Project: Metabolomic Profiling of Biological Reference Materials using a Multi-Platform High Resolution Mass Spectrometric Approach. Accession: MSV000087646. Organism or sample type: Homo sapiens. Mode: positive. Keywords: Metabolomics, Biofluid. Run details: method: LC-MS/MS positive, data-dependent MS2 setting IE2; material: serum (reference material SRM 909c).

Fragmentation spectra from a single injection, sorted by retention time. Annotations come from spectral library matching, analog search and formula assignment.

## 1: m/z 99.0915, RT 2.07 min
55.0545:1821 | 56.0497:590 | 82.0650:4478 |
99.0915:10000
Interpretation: Ion formula C5H11N2+; adduct and structure open. Class: Organonitrogen compounds. Estimated probability 1.00.
Ranked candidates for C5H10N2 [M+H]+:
  5-aminopentanenitrile, N#CCCCCN: 0.44
  none of these: 0.56
Annotated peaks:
  m/z 55.0545 C4H7+ loss of CH4N2
  m/z 56.0497 C3H6N+ loss of C2H5N
  m/z 82.0650 C5H8N+ loss of NH3
  m/z 99.0915 C5H11N2+ (precursor)

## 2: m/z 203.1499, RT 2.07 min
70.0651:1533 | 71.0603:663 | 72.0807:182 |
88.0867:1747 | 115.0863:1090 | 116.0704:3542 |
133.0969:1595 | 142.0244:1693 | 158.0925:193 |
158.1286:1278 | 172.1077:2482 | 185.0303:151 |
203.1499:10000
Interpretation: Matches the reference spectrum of Symmetric dimethylarginine. Formula C8H18N4O2, ion [M+H]+, structure CN=C(NC)NCCCC(N)C(=O)O. The spectrum does not separate it from N,N-dimethylarginine (CN(C)C(N)=NCCCC(N)C(=O)O).
Annotated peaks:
  m/z 70.0651 C4H8N+ loss of C4H11N3O2
  m/z 71.0603 C3H7N2+ loss of C5H12N2O2
  m/z 72.0807 C4H10N+ loss of C4H9N3O2
  m/z 88.0867 C3H10N3+ loss of C5H9NO2
  m/z 115.0863 C5H11N2O+ loss of C3H8N2O
  m/z 116.0704 C5H10NO2+ loss of C3H9N3
  m/z 133.0969 C5H13N2O2+ loss of C3H6N2
  m/z 158.1286 C7H16N3O+ loss of CH3NO
  m/z 172.1077 C7H14N3O2+ loss of CH5N
  m/z 203.1499 C8H19N4O2+ (precursor)

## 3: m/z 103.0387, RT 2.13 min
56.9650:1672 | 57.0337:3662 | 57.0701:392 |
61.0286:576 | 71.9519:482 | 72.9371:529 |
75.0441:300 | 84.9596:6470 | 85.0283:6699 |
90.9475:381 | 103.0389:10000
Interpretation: Ion formula C4H7O3+; adduct and structure open. May be an in-source fragment. Estimated probability 1.00.
Annotated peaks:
  m/z 57.0337 C3H5O+ loss of CH2O2
  m/z 61.0286 C2H5O2+ loss of C2H2O
  m/z 75.0441 C3H7O2+ loss of CO
  m/z 85.0283 C4H5O2+ loss of H2O
  m/z 103.0389 C4H7O3+ (precursor)

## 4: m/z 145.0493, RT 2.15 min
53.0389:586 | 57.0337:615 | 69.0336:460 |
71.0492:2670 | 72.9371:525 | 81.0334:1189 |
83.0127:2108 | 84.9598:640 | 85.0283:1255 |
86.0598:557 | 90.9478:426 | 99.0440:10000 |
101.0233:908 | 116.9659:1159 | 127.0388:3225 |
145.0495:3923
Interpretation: Ion formula C6H9O4+; adduct and structure open. Estimated probability 0.99.
Annotated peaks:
  m/z 53.0389 C4H5+ loss of C2H4O4
  m/z 57.0337 C3H5O+ loss of C3H4O3
  m/z 69.0336 C4H5O+ loss of C2H4O3
  m/z 71.0492 C4H7O+ loss of C2H2O3
  m/z 81.0334 C5H5O+ loss of CH2O2 + H2O
  m/z 83.0127 C4H3O2+ loss of C2H6O2
  m/z 85.0283 C4H5O2+ loss of C2H4O2
  m/z 99.0440 C5H7O2+ loss of CH2O2
  m/z 101.0233 C4H5O3+ loss of C2H4O
  m/z 127.0388 C6H7O3+ loss of H2O
  m/z 145.0495 C6H9O4+ (precursor)

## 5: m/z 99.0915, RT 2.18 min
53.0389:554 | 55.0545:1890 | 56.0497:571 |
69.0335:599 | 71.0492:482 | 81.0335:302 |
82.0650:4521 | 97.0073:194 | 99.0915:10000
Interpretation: Ion formula C5H11N2+; adduct and structure open. Class: Organonitrogen compounds. Estimated probability 1.00.
Ranked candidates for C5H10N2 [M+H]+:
  5-aminopentanenitrile, N#CCCCCN: 0.44
  none of these: 0.56
Annotated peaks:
  m/z 53.0389 C4H5+ loss of CH6N2
  m/z 55.0545 C4H7+ loss of CH4N2
  m/z 56.0497 C3H6N+ loss of C2H5N
  m/z 82.0650 C5H8N+ loss of NH3
  m/z 99.0915 C5H11N2+ (precursor)

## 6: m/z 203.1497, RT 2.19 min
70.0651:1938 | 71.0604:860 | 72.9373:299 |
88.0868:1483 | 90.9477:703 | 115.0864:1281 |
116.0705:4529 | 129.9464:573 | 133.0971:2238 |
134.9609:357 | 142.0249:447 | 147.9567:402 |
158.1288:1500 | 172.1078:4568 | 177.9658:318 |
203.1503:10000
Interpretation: Neutral formula C8H18N4O2 ([M+H]+); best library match Symmetric dimethylarginine, SMILES CN=C(NC)NCCCC(N)C(=O)O. Could also be N,N-dimethylarginine (CN(C)C(N)=NCCCC(N)C(=O)O).
Annotated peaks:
  m/z 70.0651 C4H8N+ loss of C4H11N3O2
  m/z 71.0604 C3H7N2+ loss of C5H12N2O2
  m/z 88.0868 C3H10N3+ loss of C5H9NO2
  m/z 115.0864 C5H11N2O+ loss of C3H8N2O
  m/z 116.0705 C5H10NO2+ loss of C3H9N3
  m/z 133.0971 C5H13N2O2+ loss of C3H6N2
  m/z 158.1288 C7H16N3O+ loss of CH3NO
  m/z 172.1078 C7H14N3O2+ loss of CH5N
  m/z 203.1503 C8H19N4O2+ (precursor)

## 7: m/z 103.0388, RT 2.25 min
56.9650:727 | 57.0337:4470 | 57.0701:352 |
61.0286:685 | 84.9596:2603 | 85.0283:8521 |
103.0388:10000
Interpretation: Ion formula C4H7O3+; adduct and structure open. May be an in-source fragment. Estimated probability 1.00.
Annotated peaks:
  m/z 57.0337 C3H5O+ loss of CH2O2
  m/z 61.0286 C2H5O2+ loss of C2H2O
  m/z 85.0283 C4H5O2+ loss of H2O
  m/z 103.0388 C4H7O3+ (precursor)

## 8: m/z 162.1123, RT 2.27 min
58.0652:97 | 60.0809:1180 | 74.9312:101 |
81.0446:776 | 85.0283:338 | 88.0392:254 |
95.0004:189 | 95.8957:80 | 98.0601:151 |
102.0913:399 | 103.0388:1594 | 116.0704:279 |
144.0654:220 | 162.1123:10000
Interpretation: Ion formula C7H16NO3+; adduct and structure open. Estimated probability 1.00.
Annotated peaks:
  m/z 58.0652 C3H8N+ loss of C4H8O3
  m/z 60.0809 C3H10N+ loss of C4H6O3
  m/z 85.0283 C4H5O2+ loss of C3H11NO
  m/z 88.0392 C3H6NO2+ loss of C4H10O
  m/z 98.0601 C5H8NO+ loss of C2H8O2
  m/z 102.0913 C5H12NO+ loss of C2H4O2
  m/z 103.0388 C4H7O3+ loss of C3H9N
  m/z 116.0704 C5H10NO2+ loss of C2H6O
  m/z 162.1123 C7H16NO3+ (precursor)

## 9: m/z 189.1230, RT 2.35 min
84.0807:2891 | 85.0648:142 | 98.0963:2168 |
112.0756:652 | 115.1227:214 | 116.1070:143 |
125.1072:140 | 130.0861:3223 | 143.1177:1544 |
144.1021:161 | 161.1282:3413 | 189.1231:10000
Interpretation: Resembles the [M+H]+ spectrum of N2-Formyl Lysine (NCCCCC(N=CO)C(=O)O, m/z 175.1077); the precursor differs by +CH2. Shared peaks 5, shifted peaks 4. Formula C8H16N2O3, [M+H]+. Reads as one more CH2 (methylated form or homolog). The scaffold is a hypothesis.
Annotated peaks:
  m/z 84.0807 C5H10N+ loss of C3H7NO3
  m/z 85.0648 C5H9O+ loss of C3H8N2O2
  m/z 98.0963 C6H12N+ loss of C2H5NO3
  m/z 112.0756 C6H10NO+ loss of C2H7NO2
  m/z 115.1227 C6H15N2+ loss of C2H2O3
  m/z 116.1070 C6H14NO+ loss of C2H3NO2
  m/z 130.0861 C6H12NO2+ loss of C2H5NO
  m/z 143.1177 C7H15N2O+ loss of CH2O2
  m/z 144.1021 C7H14NO2+ loss of CH3NO
  m/z 161.1282 C7H17N2O2+ loss of CO
  m/z 189.1231 C8H17N2O3+ (precursor)

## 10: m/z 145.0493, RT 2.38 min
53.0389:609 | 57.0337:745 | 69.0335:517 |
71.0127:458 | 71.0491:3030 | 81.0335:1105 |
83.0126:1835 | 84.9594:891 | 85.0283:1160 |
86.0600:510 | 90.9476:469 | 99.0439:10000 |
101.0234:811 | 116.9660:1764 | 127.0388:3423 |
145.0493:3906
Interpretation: Ion formula C6H9O4+; adduct and structure open. Estimated probability 0.99.
Annotated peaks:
  m/z 53.0389 C4H5+ loss of C2H4O4
  m/z 57.0337 C3H5O+ loss of C3H4O3
  m/z 69.0335 C4H5O+ loss of C2H4O3
  m/z 71.0127 C3H3O2+ loss of C3H6O2
  m/z 71.0491 C4H7O+ loss of C2H2O3
  m/z 81.0335 C5H5O+ loss of CH2O2 + H2O
  m/z 83.0126 C4H3O2+ loss of C2H6O2
  m/z 85.0283 C4H5O2+ loss of C2H4O2
  m/z 99.0439 C5H7O2+ loss of CH2O2
  m/z 101.0234 C4H5O3+ loss of C2H4O
  m/z 127.0388 C6H7O3+ loss of H2O
  m/z 145.0493 C6H9O4+ (precursor)

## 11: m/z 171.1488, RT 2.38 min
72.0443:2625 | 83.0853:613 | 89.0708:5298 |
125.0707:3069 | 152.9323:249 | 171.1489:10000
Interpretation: Ion C9H19N2O+, likely [M+H]+ of C9H18N2O; structure open. Estimated probability 0.92.
Ranked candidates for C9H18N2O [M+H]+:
  3-Cyclohexyl-1,1-dimethylurea, CN(C)C(=O)NC1CCCCC1: 0.38
  none of these: 0.62
Annotated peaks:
  m/z 72.0443 C3H6NO+ loss of C6H13N
  m/z 83.0853 C6H11+ loss of C3H8N2O
  m/z 89.0708 C3H9N2O+ loss of C6H10
  m/z 171.1489 C9H19N2O+ (precursor)

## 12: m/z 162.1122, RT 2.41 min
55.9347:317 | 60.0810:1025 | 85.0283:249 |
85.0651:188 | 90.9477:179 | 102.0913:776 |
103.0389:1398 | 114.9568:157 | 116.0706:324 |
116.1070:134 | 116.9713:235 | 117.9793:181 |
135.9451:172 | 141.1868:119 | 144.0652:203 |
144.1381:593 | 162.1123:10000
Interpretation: Ion formula C7H16NO3+; adduct and structure open. Estimated probability 1.00.
Annotated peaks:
  m/z 60.0810 C3H10N+ loss of C4H6O3
  m/z 85.0283 C4H5O2+ loss of C3H11NO
  m/z 85.0651 C5H9O+ loss of C2H7NO2
  m/z 102.0913 C5H12NO+ loss of C2H4O2
  m/z 103.0389 C4H7O3+ loss of C3H9N
  m/z 116.0706 C5H10NO2+ loss of C2H6O
  m/z 116.1070 C6H14NO+ loss of CH2O2
  m/z 162.1123 C7H16NO3+ (precursor)
